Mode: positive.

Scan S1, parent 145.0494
strong (>30%): 99.044 [C5H7O2+]
medium (5-30%): 71.049 [C4H7O+] 81.034 [C5H5O+] 84.960 85.028 [C4H5O2+] 86.060 98.096 127.039 [C6H7O3+] 145.049 [precursor]
weak (<5%): 98.060
Interpretation: Composition C6H9O4+; not identified further. (p = 1.00). tR 1.2 min.

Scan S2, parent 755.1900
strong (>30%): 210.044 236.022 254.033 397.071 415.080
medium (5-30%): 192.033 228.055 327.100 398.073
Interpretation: Not annotated. tR 1.4 min.

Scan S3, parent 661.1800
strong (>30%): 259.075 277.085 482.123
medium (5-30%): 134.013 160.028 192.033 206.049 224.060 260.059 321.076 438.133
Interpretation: Unassigned. tR 1.5 min.

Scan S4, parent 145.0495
strong (>30%): 99.044 [C5H7O2+]
medium (5-30%): 71.049 [C4H7O+] 81.034 [C5H5O+] 84.960 85.029 [C4H5O2+] 86.060 98.096 127.039 [C6H7O3+] 145.050 [precursor]
Interpretation: Composition C6H9O4+; not identified further. (p = 1.00). tR 1.7 min.

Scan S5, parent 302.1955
strong (>30%): 85.029 [C4H5O2+] 95.086 [C7H11+] 302.196 [precursor]
medium (5-30%): 60.081 [C3H10N+] 81.070 [C6H9+] 123.080 [C8H11O+] 141.091 [C8H13O2+] 144.102 [C7H14NO2+] 147.047 225.112 [C12H17O4+] 243.123 [C12H19O5+]
Interpretation: Level 3: CAR 8:1;O | C15H27NO5 | [M+H]+. tR 1.7 min.

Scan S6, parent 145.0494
strong (>30%): 99.044 [C5H7O2+]
medium (5-30%): 71.049 [C4H7O+] 81.034 [C5H5O+] 84.960 85.028 [C4H5O2+] 86.060 98.096 127.039 [C6H7O3+] 145.049 [precursor]
weak (<5%): 98.060
Interpretation: Composition C6H9O4+; not identified further. (p = 1.00). tR 2.2 min.

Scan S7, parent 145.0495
strong (>30%): 99.044 [C5H7O2+]
medium (5-30%): 71.049 [C4H7O+] 81.034 [C5H5O+] 84.960 85.028 [C4H5O2+] 86.060 98.060 98.096 127.039 [C6H7O3+] 145.049 [precursor]
Interpretation: Composition C6H9O4+; not identified further. (p = 1.00). tR 2.8 min.

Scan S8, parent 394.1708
strong (>30%): 119.085 [C9H11+] 137.096 [C9H13O+] 201.112 [C10H17O4+]
medium (5-30%): 95.085 [C7H11+] 101.023 [C4H5O3+] 109.101 [C8H13+] 147.080 [C10H11O+] 155.107 [C9H15O2+] 163.075 [C10H11O2+] 164.079 165.091 [C10H13O2+] 183.102 [C10H15O3+] 202.115
weak (<5%): 91.054 [C7H7+] 93.070 [C7H9+]
Interpretation: C16H28NO10+; most likely C16H24O10 as [M+NH4]+. No structure assigned. (p = 0.98). tR 2.9 min.

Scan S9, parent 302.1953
strong (>30%): 85.028 [C4H5O2+] 99.080 [C6H11O+] 161.096 [C11H13O+] 302.195 [precursor]
medium (5-30%): 60.081 [C3H10N+] 71.086 [C5H11+] 91.054 [C7H7+] 105.070 [C8H9+] 107.049 [C7H7O+] 117.070 [C9H9+] 119.085 [C9H11+] 133.101 [C10H13+] 143.085 [C11H11+] 144.102 [C7H14NO2+] 147.080 [C10H11O+] 159.102 [C8H15O3+] 171.080 [C12H11O+] 179.106 189.091 [C12H13O2+] 207.101 [C12H15O3+] 225.112 [C12H17O4+] 285.111
Interpretation: Fragments are those of a acylcarnitine. Mass fits CAR 8:1;O, C15H27NO5, as [M+H]+. tR 3.0 min.

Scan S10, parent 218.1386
strong (>30%): 72.081 [C4H10N+] 86.096 [C5H12N+] 95.085 [C7H11+] 159.117 172.133 [C9H18NO2+] 176.070 177.967
medium (5-30%): 81.070 [C6H9+] 90.948 93.070 [C7H9+] 97.065 [C6H9O+] 105.070 [C8H9+] 119.085 [C9H11+] 123.080 [C8H11O+] 131.085 132.102 [C6H14NO2+] 141.091 [C8H13O2+] 145.101 172.075 173.133 195.978 200.128 [C10H18NO3+]
Interpretation: Composition C10H20NO4+; not identified further. (p = 0.99). tR 3.1 min.

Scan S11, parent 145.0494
strong (>30%): 99.044 [C5H7O2+]
medium (5-30%): 71.049 [C4H7O+] 81.034 [C5H5O+] 84.960 85.028 [C4H5O2+] 86.060 98.060 98.096 122.019 127.039 [C6H7O3+] 145.050 [precursor]
weak (<5%): 57.034 [C3H5O+]
Interpretation: Composition C6H9O4+; not identified further. (p = 1.00). tR 3.3 min.

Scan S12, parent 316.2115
strong (>30%): 85.028 [C4H5O2+] 85.101 [C6H13+] 316.211 [precursor]
medium (5-30%): 57.070 [C4H9+] 60.081 [C3H10N+] 113.096 [C7H13O+] 144.102 [C7H14NO2+] 145.049 [C6H9O4+] 149.060 [C9H9O2+] 155.107 [C9H15O2+]
weak (<5%): 61.040 81.070 [C6H9+] 86.096 [C5H12N+] 93.070 [C7H9+] 95.086 [C7H11+] 130.050 [C5H8NO3+] 133.101 [C10H13+] 173.117 [C9H17O3+] 245.153 [C16H21O2+] 253.101 257.138 [C13H21O5+] 299.104
Interpretation: [M+H]+ of CAR 9:1;O, C16H29NO5 (rule-based lipid annotation). tR 3.4 min.

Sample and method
Species: Homo sapiens
Mass spectrometer: Q Exactive
Preparation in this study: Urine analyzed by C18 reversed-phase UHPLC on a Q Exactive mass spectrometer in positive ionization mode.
Clinical group: type 1 diabetes
Material: urine
Method: C18 RP-UHPLC positive mode, Q Exactive
Study: SEED Grants - - Urine
